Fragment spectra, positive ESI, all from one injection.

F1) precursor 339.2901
Dominant: 339.2898 [C21H39O3+ precursor]
Major: 265.2522; 149.1328 [C11H17+]; 135.1169 [C10H15+]; 121.1028; 109.1020 [C8H13+]; 107.0848; 97.1012 [C7H13+]; 95.0869 [C7H11+]; 93.0702 [C7H9+]; 83.0871
Minor: 247.2436 [C18H31+ loss of C3H8O3]; 205.1972; 163.1502; 153.1274 [C10H17O+]; 139.1123 [C9H15O+]; 136.1212; 125.0961 [C8H13O+]; 123.1162; 111.1172 [C8H15+]; 111.0804 [C7H11O+]; 105.0705 [C8H9+]; 97.0655 [C6H9O+]; 96.0923; 81.0685; 79.0542 [C6H7+]; 69.0712 [C5H9+]; 67.0560
Which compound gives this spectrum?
The ion is C21H39O3+. (p = 1.00). Eluted at 510 s.

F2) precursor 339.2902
Dominant: 339.2903 [C21H39O3+ precursor]
Major: 149.1329 [C11H17+]; 135.1171 [C10H15+]; 121.1020 [C9H13+]; 109.1021 [C8H13+]; 107.0860 [C8H11+]; 97.1015 [C7H13+]; 95.0864 [C7H11+]; 93.0707 [C7H9+]; 83.0862 [C6H11+]; 81.0709 [C6H9+]
Minor: 265.2563; 247.2414; 163.1483 [C12H19+]; 153.1292; 139.1113; 125.0971 [C8H13O+]; 123.1175 [C9H15+]; 122.1056; 111.1166 [C8H15+]; 111.0804 [C7H11O+]; 97.0657 [C6H9O+]; 79.0550 [C6H7+]; 69.0716; 67.0565
Trace: 205.1926; 191.1773; 177.1621; 167.1445 [C11H19O+]; 165.1639 [C12H21+]; 137.1333 [C10H17+]; 136.1219; 98.1047; 96.0909; 91.0550 [C7H7+]; 85.1022 [C6H13+]
Identity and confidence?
The ion is C21H39O3+. (p = 1.00). Eluted at 517 s.

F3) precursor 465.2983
Dominant: 339.2903 [C21H39O3+]; 155.0112 [C3H8O5P+]
Major: 340.2937; 183.0428 [C5H12O5P+]; 127.0158 [C2H8O4P+]; 98.9849 [H4O4P+]
Minor: 463.2252; 201.0514; 135.1179 [C10H15+]; 121.1028; 95.0867 [C7H11+]
Trace: 341.2881; 265.2539; 184.0741; 184.0439; 149.1327; 123.1175; 111.1188; 109.1008; 97.1026
What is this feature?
Ion C23H46O7P+, likely [M+H]+ of C23H45O7P; structure open. Class: Glycerophospholipids. (p = 0.97). Eluted at 480 s.
Structure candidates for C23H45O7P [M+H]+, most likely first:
  0.48 CCCCCCCCC=CCCCCCCCC(=O)OCC(O)COP(=O)(O)OCC
  0.19 CCCCCCCCC=CCCCCCCCC(=O)OCC(O)COP(=O)(OC)OC
  0.33 something else

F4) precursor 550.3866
Dominant: 184.0739 [C5H15NO4P+]
Major: 550.3878 [C28H57NO7P+ precursor]; 104.1067 [C5H14NO+]
Minor: 532.3794 [C28H55NO6P+ loss of H2O]; 185.0769; 125.0015
Trace: 533.3817; 367.3262; 258.1126
Which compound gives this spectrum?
[M+H]+ of LPC 20:1, C28H56NO7P (rule-based lipid annotation). Double-bond position and branching are not determined. Eluted at 467 s.

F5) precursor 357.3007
Dominant: 265.2517; 247.2417; 149.1335 [C11H17+]; 135.1179 [C10H15+]; 121.1011 [C9H13+]; 109.1014 [C8H13+]; 95.0871
Major: 339.2896 [C21H39O3+ loss of H2O]; 163.1470; 139.1111; 123.1180 [C9H15+]; 111.0811 [C7H11O+]; 107.0862 [C8H11+]; 97.1020 [C7H13+]; 93.0708 [C7H9+]; 83.0868 [C6H11+]; 81.0706 [C6H9+]; 79.0552
Minor: 340.2924; 311.2965; 266.2554; 248.2444; 205.1977; 191.1799 [C14H23+]; 177.1635; 167.1431; 165.1649 [C12H21+]; 153.1268; 151.1495 [C11H19+]; 137.1310; 136.1213; 122.1061; 111.1169 [C8H15+]; 97.0665; 85.1019 [C6H13+]; 69.0716
What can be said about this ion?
[M+H]+ of MG 18:1, C21H40O4; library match, given at the level the spectrum supports. Compound class: monoacylglycerol. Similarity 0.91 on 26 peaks. Eluted at 511 s.

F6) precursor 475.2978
Dominant: 363.1731 [C20H28O4P+]; 307.1097 [C16H20O4P+]; 251.0475 [C12H12O4P+]
Major: 364.1760; 308.1134
Minor: 419.2358 [C24H36O4P+ loss of C4H8]; 252.0508
Trace: 365.1759; 309.1133; 299.0625
What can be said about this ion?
Ion C28H44O4P+, likely [M+H]+ of C28H43O4P; structure open. Class: Organic phosphoric acids and derivatives. (p = 0.90). Eluted at 494 s.
Structure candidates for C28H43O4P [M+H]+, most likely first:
  0.30 bis(2,4-ditert-butylphenyl) hydrogen phosphate, CC(C)(C)c1ccc(OP(=O)(O)Oc2ccc(C(C)(C)C)cc2C(C)(C)C)c(C(C)(C)C)c1
  0.07 bis(2,6-ditert-butylphenyl) hydrogen phosphate, CC(C)(C)c1cccc(C(C)(C)C)c1OP(=O)(O)Oc1c(C(C)(C)C)cccc1C(C)(C)C
  0.04 CC(C)(C)CC(C)(C)c1ccc(OP(=O)(O)Oc2ccc(C(C)(C)CC(C)(C)C)cc2)cc1
  0.03 bis(3,5-ditert-butylphenyl) hydrogen phosphate, CC(C)(C)c1cc(OP(=O)(O)Oc2cc(C(C)(C)C)cc(C(C)(C)C)c2)cc(C(C)(C)C)c1
  0.56 something else

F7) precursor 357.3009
Dominant: 265.2532 [C18H33O+ loss of C3H8O3]; 247.2420; 149.1329 [C11H17+]; 135.1170 [C10H15+]; 121.1012 [C9H13+]; 109.1018 [C8H13+]; 95.0861 [C7H11+]
Major: 339.2895 [C21H39O3+ loss of H2O]; 163.1485 [C12H19+]; 123.1174 [C9H15+]; 111.1175 [C8H15+]; 107.0858 [C8H11+]; 97.1017 [C7H13+]; 93.0706 [C7H9+]; 83.0864 [C6H11+]; 81.0712 [C6H9+]; 79.0554
Minor: 340.2917; 266.2570; 248.2464; 205.1963; 191.1794 [C14H23+]; 177.1637 [C13H21+]; 165.1641 [C12H21+]; 153.1269; 151.1479 [C11H19+]; 150.1353; 139.1113; 137.1322 [C10H17+]; 136.1200; 125.0962 [C8H13O+]; 122.1053; 111.0807 [C7H11O+]; 97.0655 [C6H9O+]; 69.0714; 67.0557
What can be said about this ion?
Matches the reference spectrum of MG 18:1: C21H40O4, ion [M+H]+. Class: monoacylglycerol. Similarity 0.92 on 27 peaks. Eluted at 517 s.

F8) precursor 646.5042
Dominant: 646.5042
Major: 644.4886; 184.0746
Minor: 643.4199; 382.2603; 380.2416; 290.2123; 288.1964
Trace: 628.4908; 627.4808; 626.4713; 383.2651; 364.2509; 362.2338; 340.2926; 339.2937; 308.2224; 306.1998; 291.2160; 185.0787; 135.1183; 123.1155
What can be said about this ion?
No annotation. Eluted at 551 s.

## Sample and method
Source given for the study: food metagenome
Instrument: maXis
Extract: ethanol
Material: food and beverage
Method: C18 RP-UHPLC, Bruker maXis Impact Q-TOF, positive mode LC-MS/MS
Project: Global Foodomics dataset 3500
Keywords: food
MassIVE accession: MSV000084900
